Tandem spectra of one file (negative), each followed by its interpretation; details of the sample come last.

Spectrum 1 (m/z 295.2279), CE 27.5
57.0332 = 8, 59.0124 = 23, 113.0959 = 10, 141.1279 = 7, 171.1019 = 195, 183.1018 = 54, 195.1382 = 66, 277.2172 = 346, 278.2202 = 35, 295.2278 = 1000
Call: Lipid FA 18:2;O (C18H32O3, [M-H]-), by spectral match. (fatty acid). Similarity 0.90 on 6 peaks.
Annotated peaks: 141.1279: C9H17O-; 171.1019: C9H15O3-; 277.2172: C18H29O2- loss of H2O; 295.2278: C18H31O3- precursor

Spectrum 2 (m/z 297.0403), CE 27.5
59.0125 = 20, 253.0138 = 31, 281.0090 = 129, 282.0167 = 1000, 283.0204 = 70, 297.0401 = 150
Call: Likely formula C16H10O6 ([M-H]-, ion C16H9O6-).
Possible structures for C16H10O6 [M-H]- (probability): 1,9-dihydroxy-3-methoxy-[1]benzofuro[3,2-c]chromen-6-one, COc1cc(O)c2c(c1)oc(=O)c1c3ccc(O)cc3oc21: 0.07; 8,9-dihydroxy-10-methoxy-[1]benzofuro[3,2-c]chromen-6-one, COc1c(O)c(O)cc2c1oc1c3ccccc3oc(=O)c21: 0.06; other: 0.87

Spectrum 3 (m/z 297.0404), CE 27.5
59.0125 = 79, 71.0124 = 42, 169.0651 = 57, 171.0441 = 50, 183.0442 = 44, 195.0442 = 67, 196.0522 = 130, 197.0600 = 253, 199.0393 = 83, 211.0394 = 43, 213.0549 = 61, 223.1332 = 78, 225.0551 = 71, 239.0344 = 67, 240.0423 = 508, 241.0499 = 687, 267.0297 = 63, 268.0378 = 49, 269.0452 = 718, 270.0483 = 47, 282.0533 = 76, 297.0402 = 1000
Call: Likely formula C16H10O6 ([M-H]-, ion C16H9O6-). Class: Isoflavonoids.
Annotated peaks: 196.0522: C13H8O2-•; 197.0600: C13H9O2- loss of C3O4; 199.0393: C12H7O3- loss of C4H2O3; 211.0394: C13H7O3- loss of C3H2O3; 213.0549: C13H9O3- loss of C3O3; 225.0551: C14H9O3- loss of C2O3; 240.0423: C14H8O4-•; 241.0499: C14H9O4- loss of C2O2; 269.0452: C15H9O5- loss of CO; 297.0402: C16H9O6- precursor

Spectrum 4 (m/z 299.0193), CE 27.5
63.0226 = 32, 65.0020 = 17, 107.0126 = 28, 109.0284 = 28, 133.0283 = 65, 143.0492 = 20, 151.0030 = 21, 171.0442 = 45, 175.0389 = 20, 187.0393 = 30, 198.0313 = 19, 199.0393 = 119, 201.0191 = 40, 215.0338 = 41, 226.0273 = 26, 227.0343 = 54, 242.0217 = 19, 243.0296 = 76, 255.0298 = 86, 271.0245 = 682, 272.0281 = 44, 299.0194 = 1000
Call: Likely formula C15H8O7 ([M-H]-, ion C15H7O7-). Class: Isoflavonoids.
Possible structures for C15H8O7 [M-H]- (probability): O=c1c2c(O)cc(O)cc2oc2oc3cc(O)c(O)cc3c12 (in silico): 0.12; Demethylwedelolactone, O=c1oc2cc(O)cc(O)c2c2oc3cc(O)c(O)cc3c12: 0.05; Isodemethylwedelolactone, O=c1oc2c(O)cc(O)cc2c2oc3cc(O)c(O)cc3c12: 0.04; other: 0.79
Annotated peaks: 199.0393: C12H7O3- loss of C3O4; 227.0343: C13H7O4- loss of C2O3; 243.0296: C13H7O5- loss of C2O2; 299.0194: C15H7O7- precursor

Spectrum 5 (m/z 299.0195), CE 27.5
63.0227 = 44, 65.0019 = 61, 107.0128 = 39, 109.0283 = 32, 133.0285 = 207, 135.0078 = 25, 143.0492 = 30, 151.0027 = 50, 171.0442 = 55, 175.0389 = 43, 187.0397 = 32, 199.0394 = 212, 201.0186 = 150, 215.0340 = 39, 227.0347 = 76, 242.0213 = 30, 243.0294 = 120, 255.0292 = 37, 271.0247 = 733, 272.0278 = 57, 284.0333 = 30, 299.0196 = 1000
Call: Likely formula C15H8O7 ([M-H]-, ion C15H7O7-). Class: Isoflavonoids.
Possible structures for C15H8O7 [M-H]- (probability): O=c1c2c(O)cc(O)cc2oc2oc3cc(O)c(O)cc3c12 (in silico): 0.12; Demethylwedelolactone, O=c1oc2cc(O)cc(O)c2c2oc3cc(O)c(O)cc3c12: 0.05; Isodemethylwedelolactone, O=c1oc2c(O)cc(O)cc2c2oc3cc(O)c(O)cc3c12: 0.04; other: 0.79
Annotated peaks: 199.0394: C12H7O3- loss of C3O4; 227.0347: C13H7O4- loss of C2O3; 243.0294: C13H7O5- loss of C2O2; 299.0196: C15H7O7- precursor

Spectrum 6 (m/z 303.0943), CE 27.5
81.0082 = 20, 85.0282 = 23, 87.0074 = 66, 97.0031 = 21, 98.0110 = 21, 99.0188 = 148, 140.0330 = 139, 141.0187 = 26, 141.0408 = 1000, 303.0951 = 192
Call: The ion is C10H15N4O7-.
Annotated peaks: 141.0408: C3H9O6-; 303.0951: C10H15N4O7- precursor

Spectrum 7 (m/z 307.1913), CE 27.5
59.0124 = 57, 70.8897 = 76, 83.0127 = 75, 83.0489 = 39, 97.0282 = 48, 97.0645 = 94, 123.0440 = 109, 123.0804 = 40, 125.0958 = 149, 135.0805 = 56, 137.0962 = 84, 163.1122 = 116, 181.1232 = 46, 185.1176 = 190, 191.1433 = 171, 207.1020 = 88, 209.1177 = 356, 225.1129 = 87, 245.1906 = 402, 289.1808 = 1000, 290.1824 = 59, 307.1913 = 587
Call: The ion is C18H27O4-.
Annotated peaks: 163.1122: C11H15O-; 181.1232: C11H17O2-; 185.1176: C10H17O3-; 207.1020: C12H15O3-; 209.1177: C12H17O3- loss of C6H10O; 225.1129: C12H17O4- loss of C6H10; 245.1906: C17H25O- loss of CH2O3; 289.1808: C18H25O3- loss of H2O; 307.1913: C18H27O4- precursor

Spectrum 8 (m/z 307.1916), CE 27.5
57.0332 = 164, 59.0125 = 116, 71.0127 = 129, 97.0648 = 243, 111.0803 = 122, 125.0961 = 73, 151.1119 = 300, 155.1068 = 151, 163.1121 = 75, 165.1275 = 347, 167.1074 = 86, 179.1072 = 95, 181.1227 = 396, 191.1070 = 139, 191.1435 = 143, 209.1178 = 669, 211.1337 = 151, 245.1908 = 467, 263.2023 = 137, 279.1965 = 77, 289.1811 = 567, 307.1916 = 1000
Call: The ion is C18H27O4-.
Annotated peaks: 163.1121: C11H15O-; 167.1074: C10H15O2-; 179.1072: C11H15O2-; 181.1227: C11H17O2-; 191.1070: C12H15O2-; 191.1435: C13H19O-; 209.1178: C12H17O3- loss of C6H10O; 211.1337: C12H19O3- loss of C6H8O; 245.1908: C17H25O- loss of CH2O3; 263.2023: C17H27O2- loss of CO2; 279.1965: C17H27O3- loss of CO; 289.1811: C18H25O3- loss of H2O; 307.1916: C18H27O4- precursor

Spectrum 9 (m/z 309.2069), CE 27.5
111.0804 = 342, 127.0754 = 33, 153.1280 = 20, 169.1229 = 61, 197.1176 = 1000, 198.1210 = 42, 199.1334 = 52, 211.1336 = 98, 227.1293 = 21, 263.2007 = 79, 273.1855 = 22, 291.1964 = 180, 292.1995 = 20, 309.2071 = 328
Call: The ion is C18H29O4-.
Annotated peaks: 169.1229: C10H17O2-; 197.1176: C11H17O3-; 199.1334: C11H19O3-; 211.1336: C12H19O3- loss of C6H10O; 291.1964: C18H27O3- loss of H2O; 309.2071: C18H29O4- precursor

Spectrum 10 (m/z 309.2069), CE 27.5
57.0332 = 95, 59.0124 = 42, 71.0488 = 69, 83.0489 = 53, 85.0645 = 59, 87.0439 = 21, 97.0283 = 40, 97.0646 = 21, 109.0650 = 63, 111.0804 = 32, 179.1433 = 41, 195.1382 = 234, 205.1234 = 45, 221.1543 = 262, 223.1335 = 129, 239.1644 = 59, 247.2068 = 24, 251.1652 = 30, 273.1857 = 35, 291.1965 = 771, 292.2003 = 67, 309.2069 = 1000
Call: The ion is C18H29O4-. Class: Fatty Acyls.
Annotated peaks: 109.0650: C7H9O-; 179.1433: C12H19O-; 195.1382: C12H19O2-; 205.1234: C13H17O2-; 221.1543: C14H21O2- loss of C4H8O2; 223.1335: C13H19O3- loss of C5H10O; 273.1857: C18H25O2- loss of 2 H2O; 291.1965: C18H27O3- loss of H2O; 309.2069: C18H29O4- precursor

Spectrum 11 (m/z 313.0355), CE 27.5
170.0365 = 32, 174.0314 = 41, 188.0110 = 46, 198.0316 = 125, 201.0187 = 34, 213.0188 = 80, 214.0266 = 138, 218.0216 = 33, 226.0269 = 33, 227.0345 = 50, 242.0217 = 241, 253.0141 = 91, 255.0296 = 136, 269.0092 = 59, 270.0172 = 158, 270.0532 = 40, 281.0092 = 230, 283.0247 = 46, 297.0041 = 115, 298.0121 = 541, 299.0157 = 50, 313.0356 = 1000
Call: The ion is C16H9O7-.
Annotated peaks: 227.0345: C13H7O4- loss of C3H2O3; 313.0356: C16H9O7- precursor

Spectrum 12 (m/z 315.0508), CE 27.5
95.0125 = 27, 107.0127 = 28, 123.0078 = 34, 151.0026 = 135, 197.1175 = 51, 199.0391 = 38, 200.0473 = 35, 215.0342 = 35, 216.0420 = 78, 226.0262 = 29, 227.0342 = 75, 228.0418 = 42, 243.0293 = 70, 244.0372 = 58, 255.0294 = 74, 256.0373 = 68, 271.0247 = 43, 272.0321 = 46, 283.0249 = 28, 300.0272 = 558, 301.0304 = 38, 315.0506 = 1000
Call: The ion is C16H11O7-. Class: Flavonoids.
Annotated peaks: 215.0342: C12H7O4-; 227.0342: C13H7O4- loss of C3H4O3; 243.0293: C13H7O5- loss of C3H4O2; 244.0372: C13H8O5-•; 256.0373: C14H8O5-•; 300.0272: C15H8O7-•; 315.0506: C16H11O7- precursor

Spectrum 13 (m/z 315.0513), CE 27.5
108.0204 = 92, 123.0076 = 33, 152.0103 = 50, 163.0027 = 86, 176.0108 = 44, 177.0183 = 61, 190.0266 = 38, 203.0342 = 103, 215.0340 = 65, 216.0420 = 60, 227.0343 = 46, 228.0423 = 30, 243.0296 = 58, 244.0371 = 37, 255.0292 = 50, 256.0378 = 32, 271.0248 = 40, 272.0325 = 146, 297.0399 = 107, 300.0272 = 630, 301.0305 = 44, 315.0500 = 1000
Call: Likely formula C16H12O7 ([M-H]-, ion C16H11O7-).
Possible structures for C16H12O7 [M-H]- (probability): Pedalitin, COc1cc2oc(-c3ccc(O)c(O)c3)cc(=O)c2c(O)c1O: 0.07; Tamarixetin, COc1ccc(-c2oc3cc(O)cc(O)c3c(=O)c2O)cc1O: 0.05; Isorhamnetin, COc1cc(-c2oc3cc(O)cc(O)c3c(=O)c2O)ccc1O: 0.04; other: 0.84
Annotated peaks: 203.0342: C11H7O4-; 227.0343: C13H7O4- loss of C3H4O3; 243.0296: C13H7O5- loss of C3H4O2; 272.0325: C14H8O6-•; 297.0399: C16H9O6- loss of H2O; 300.0272: C15H8O7-•; 315.0500: C16H11O7- precursor

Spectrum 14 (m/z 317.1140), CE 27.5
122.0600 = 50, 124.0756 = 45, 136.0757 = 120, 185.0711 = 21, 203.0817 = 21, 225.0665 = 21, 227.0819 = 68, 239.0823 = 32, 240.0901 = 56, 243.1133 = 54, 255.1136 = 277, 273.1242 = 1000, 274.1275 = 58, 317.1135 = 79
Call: Likely formula C16H18N2O5 ([M-H]-, ion C16H17N2O5-).
Annotated peaks: 227.0819: C13H11N2O2- loss of C3H6O3; 243.1133: C14H15N2O2- loss of C2H2O3; 255.1136: C15H15N2O2- loss of CH2O3; 273.1242: C15H17N2O3- loss of CO2; 317.1135: C16H17N2O5- precursor

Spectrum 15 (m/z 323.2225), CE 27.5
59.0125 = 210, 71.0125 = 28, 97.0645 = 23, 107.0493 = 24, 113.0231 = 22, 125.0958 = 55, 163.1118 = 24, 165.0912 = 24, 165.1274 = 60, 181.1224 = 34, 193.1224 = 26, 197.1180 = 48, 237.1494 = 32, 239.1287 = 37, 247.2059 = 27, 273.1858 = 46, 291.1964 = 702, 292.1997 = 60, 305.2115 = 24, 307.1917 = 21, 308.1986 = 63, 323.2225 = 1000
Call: Likely formula C19H32O4 ([M-H]-, ion C19H31O4-).
Annotated peaks: 197.1180: C11H17O3-; 237.1494: C14H21O3- loss of C5H10O; 239.1287: C13H19O4- loss of C6H12; 273.1858: C18H25O2- loss of CH6O2; 291.1964: C18H27O3- loss of CH4O; 323.2225: C19H31O4- precursor

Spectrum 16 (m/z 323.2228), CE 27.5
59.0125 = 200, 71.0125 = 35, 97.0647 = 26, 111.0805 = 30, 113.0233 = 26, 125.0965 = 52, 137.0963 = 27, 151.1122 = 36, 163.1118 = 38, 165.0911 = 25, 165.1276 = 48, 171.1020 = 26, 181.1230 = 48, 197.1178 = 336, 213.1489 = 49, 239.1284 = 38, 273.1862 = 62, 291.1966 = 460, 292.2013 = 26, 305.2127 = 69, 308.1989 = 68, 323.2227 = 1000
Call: Likely formula C19H32O4 ([M-H]-, ion C19H31O4-).
Annotated peaks: 125.0965: C8H13O-; 151.1122: C10H15O-; 171.1020: C9H15O3-; 181.1230: C11H17O2-; 197.1178: C11H17O3-; 213.1489: C12H21O3-; 239.1284: C13H19O4- loss of C6H12; 273.1862: C18H25O2- loss of CH6O2; 291.1966: C18H27O3- loss of CH4O; 305.2127: C19H29O3- loss of H2O; 308.1989: C18H28O4-•; 323.2227: C19H31O4- precursor

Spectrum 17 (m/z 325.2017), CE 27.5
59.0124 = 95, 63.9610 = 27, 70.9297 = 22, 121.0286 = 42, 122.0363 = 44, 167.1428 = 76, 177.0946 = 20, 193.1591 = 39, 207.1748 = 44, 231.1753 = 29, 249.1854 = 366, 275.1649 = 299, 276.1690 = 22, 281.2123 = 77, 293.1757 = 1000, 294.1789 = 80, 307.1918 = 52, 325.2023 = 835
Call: Likely formula C18H30O5 ([M-H]-, ion C18H29O5-).
Possible structures for C18H30O5 [M-H]- (probability): 11-(2-methoxy-3,4-dimethyl-5-oxofuran-2-yl)undecanoic acid, COC1(CCCCCCCCCCC(=O)O)OC(=O)C(C)=C1C: 0.19; COC(=O)CCCCCCCCCCC1(O)OC(=O)C(C)=C1C: 0.05; CCC=C(C)C=CCCCC1(OC)CC(C)C(CC(=O)O)OO1: 0.03; other: 0.73
Annotated peaks: 121.0286: C7H5O2-; 207.1748: C14H23O-; 249.1854: C16H25O2- loss of C2H4O3; 275.1649: C17H23O3- loss of CH6O2; 281.2123: C17H29O3- loss of CO2; 293.1757: C17H25O4- loss of CH4O; 307.1918: C18H27O4- loss of H2O; 325.2023: C18H29O5- precursor

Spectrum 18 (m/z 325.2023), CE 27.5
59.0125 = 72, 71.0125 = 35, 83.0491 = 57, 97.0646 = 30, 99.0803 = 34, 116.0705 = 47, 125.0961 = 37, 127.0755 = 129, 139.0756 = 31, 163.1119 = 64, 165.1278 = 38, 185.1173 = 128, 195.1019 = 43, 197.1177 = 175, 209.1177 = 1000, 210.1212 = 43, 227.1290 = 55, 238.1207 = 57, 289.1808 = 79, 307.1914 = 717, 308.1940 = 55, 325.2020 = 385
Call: Likely formula C18H30O5 ([M-H]-, ion C18H29O5-).
Annotated peaks: 195.1019: C11H15O3-; 197.1177: C11H17O3-; 209.1177: C12H17O3-; 227.1290: C12H19O4- loss of C6H10O; 289.1808: C18H25O3- loss of 2 H2O; 307.1914: C18H27O4- loss of H2O; 325.2020: C18H29O5- precursor

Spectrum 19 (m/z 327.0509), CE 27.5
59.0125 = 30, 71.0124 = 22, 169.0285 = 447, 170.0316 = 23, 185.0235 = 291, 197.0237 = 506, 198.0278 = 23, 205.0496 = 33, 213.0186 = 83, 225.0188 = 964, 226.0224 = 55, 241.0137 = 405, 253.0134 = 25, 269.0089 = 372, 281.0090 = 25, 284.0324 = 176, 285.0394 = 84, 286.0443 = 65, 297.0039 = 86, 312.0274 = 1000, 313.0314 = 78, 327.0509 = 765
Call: Likely formula C17H12O7 ([M-H]-, ion C17H11O7-).
Possible structures for C17H12O7 [M-H]- (probability): COc1cc2c(cc1O)oc1oc3cc(O)cc(OC)c3c(=O)c12: 0.21; COc1ccc2c(oc(=O)c3c4cc(O)c(O)cc4oc23)c1OC: 0.08; COc1cc2oc(=O)c3c4cc(OC)c(O)cc4oc3c2cc1O: 0.07; COC1=CC(=O)C(c2coc3cc(O)c(OC)cc3c2=O)=CC1=O: 0.05; COc1cc(O)c2c(c1)oc(=O)c1c2oc2cc(OC)cc(O)c21: 0.04; other: 0.55
Annotated peaks: 284.0324: C15H8O6-•; 327.0509: C17H11O7- precursor

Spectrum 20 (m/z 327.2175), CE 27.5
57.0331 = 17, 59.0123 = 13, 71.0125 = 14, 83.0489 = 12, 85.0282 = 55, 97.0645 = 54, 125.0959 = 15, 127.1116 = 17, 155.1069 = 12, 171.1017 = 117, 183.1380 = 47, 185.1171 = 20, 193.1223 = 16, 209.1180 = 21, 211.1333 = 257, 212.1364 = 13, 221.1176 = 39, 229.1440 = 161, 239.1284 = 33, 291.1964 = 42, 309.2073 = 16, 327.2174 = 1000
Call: C18H32O5, seen as [M-H]-: FA 18:2;O3. Only the carbons, unsaturation and extra oxygens of the chain are known. Belongs to fatty acid.
Annotated peaks: 155.1069: C9H15O2-; 209.1180: C12H17O3-; 211.1333: C12H19O3-; 229.1440: C12H21O4- loss of C6H10O; 239.1284: C13H19O4- loss of C5H12O; 291.1964: C18H27O3- loss of 2 H2O; 309.2073: C18H29O4- loss of H2O; 327.2174: C18H31O5- precursor

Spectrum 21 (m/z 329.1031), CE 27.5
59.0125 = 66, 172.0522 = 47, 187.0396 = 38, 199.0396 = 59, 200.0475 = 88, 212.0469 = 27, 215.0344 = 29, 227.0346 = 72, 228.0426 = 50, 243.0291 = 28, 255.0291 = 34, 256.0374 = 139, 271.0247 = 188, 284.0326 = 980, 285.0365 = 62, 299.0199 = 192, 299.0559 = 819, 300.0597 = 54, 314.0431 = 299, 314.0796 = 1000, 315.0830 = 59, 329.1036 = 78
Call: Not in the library, but it fragments like Eupatorin (COc1ccc(-c2cc(=O)c3c(O)c(OC)c(OC)cc3o2)cc1O) offset by -13.9793 = +H2 -O. So [M-H]- of C18H18O6. The formula is firmer than the structure. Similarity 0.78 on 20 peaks.
Annotated peaks: 199.0396: C12H7O3-; 215.0344: C12H7O4-; 227.0346: C13H7O4-; 256.0374: C14H8O5-•; 299.0559: C16H11O6- loss of C2H6; 314.0796: C17H14O6-•; 329.1036: C18H17O6- precursor

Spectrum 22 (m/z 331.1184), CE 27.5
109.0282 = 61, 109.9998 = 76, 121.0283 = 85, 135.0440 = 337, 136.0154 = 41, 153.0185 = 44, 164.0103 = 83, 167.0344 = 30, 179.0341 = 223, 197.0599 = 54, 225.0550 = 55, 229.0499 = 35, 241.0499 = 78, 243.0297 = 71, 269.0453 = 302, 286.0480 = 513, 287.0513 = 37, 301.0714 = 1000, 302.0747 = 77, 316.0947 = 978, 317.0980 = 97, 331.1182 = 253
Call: Likely formula C18H20O6 ([M-H]-, ion C18H19O6-).
Possible structures for C18H20O6 [M-H]- (probability): Duartin (-), COc1ccc(C2COc3c(ccc(O)c3OC)C2)c(OC)c1O: 0.07; COc1cc(OC)c2c(O)c3c(c(OC)c2c1)OC(C)C(C)C3=O: 0.05; R-coluteol, COc1ccc2c(c1)OCC(c1cc(O)c(OC)c(O)c1OC)C2: 0.03; other: 0.85
Annotated peaks: 225.0550: C14H9O3-; 241.0499: C14H9O4- loss of C4H10O2; 243.0297: C13H7O5- loss of C5H12O; 269.0453: C15H9O5- loss of C3H10O; 301.0714: C16H13O6- loss of C2H6; 316.0947: C17H16O6-•; 331.1182: C18H19O6- precursor

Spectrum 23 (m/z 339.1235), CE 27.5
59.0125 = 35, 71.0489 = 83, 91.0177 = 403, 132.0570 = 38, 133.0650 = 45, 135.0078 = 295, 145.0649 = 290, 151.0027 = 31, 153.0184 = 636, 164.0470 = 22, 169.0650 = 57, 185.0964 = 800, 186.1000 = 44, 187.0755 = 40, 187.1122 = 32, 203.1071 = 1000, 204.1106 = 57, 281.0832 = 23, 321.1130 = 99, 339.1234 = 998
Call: The ion is C20H19O5-.
Annotated peaks: 169.0650: C12H9O-; 185.0964: C13H13O-; 203.1071: C13H15O2-; 321.1130: C20H17O4- loss of H2O; 339.1234: C20H19O5- precursor

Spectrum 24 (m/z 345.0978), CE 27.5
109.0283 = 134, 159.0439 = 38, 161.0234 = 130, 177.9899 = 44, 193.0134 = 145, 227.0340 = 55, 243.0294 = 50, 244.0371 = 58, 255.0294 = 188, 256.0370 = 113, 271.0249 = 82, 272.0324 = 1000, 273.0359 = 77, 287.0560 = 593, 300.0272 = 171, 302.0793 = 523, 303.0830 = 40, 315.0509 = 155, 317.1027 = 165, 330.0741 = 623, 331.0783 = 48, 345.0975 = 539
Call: The ion is C18H17O7-.
Annotated peaks: 193.0134: C9H5O5-; 243.0294: C13H7O5-; 256.0370: C14H8O5-•; 272.0324: C14H8O6-•; 287.0560: C15H11O6- loss of C3H6O; 302.0793: C16H14O6-•; 315.0509: C16H11O7- loss of C2H6; 317.1027: C17H17O6- loss of CO; 330.0741: C17H14O7-•; 345.0975: C18H17O7- precursor

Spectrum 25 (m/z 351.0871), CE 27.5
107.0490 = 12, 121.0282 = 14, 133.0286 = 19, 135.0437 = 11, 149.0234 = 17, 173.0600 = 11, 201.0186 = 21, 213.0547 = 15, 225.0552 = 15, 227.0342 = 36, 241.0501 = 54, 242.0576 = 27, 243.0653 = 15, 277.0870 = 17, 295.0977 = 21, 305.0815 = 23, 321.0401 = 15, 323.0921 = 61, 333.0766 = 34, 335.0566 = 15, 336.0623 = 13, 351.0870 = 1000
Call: The ion is C20H15O6-.
Annotated peaks: 173.0600: C11H9O2-; 225.0552: C14H9O3-; 227.0342: C13H7O4-; 241.0501: C14H9O4-; 277.0870: C18H13O3- loss of C2H2O3; 295.0977: C18H15O4- loss of C2O2; 305.0815: C19H13O4- loss of CH2O2; 323.0921: C19H15O5- loss of CO; 333.0766: C20H13O5- loss of H2O; 335.0566: C19H11O6- loss of CH4; 351.0870: C20H15O6- precursor

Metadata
Source given for the study: Wisteria sinensis
Instrument: Q Exactive
Data set: Reference metabolome of Wisteria sinensis, several tissues, redundant spectra removed
